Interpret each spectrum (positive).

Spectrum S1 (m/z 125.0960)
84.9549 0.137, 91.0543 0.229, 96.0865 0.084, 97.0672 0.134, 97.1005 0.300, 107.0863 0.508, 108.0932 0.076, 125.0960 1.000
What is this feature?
The ion is C8H13O+. Likely class: Organooxygen compounds. Elutes at 1.9 min.
Peak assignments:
  125.0960 C8H13O+ (precursor)
  107.0863 C8H11+ (loss of H2O)
  97.1005 C7H13+ (loss of CO)
  91.0543 C7H7+ (loss of CH6O)

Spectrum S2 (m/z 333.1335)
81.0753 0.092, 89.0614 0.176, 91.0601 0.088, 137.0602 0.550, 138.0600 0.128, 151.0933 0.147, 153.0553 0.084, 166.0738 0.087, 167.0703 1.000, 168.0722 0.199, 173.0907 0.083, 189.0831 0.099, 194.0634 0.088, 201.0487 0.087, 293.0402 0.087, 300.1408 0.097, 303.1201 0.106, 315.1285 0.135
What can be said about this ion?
The ion is C18H21O6+. Elutes at 2.4 min.
Peak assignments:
  167.0703 C9H11O3+
  153.0553 C8H9O3+
  137.0602 C8H9O2+

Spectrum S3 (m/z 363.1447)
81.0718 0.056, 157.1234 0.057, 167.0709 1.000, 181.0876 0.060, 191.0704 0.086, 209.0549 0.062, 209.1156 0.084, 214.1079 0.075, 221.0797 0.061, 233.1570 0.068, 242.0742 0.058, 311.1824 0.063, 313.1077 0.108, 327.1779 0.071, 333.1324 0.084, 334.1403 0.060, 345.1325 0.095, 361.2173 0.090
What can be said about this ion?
The ion is C19H23O7+. Elutes at 2.7 min.
Peak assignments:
  345.1325 C19H21O6+ (loss of H2O)
  333.1324 C18H21O6+ (loss of CH2O)
  313.1077 C18H17O5+ (loss of CH6O2)
  221.0797 C12H13O4+
  191.0704 C11H11O3+
  167.0709 C9H11O3+

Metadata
Listed for the study as a whole: Homo sapiens, environmental samples
Acquired on: maXis
Preparation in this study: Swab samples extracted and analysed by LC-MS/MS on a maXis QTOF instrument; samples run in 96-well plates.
Material: house floor surface
Data set: Amazon skin and environmental samples
Repository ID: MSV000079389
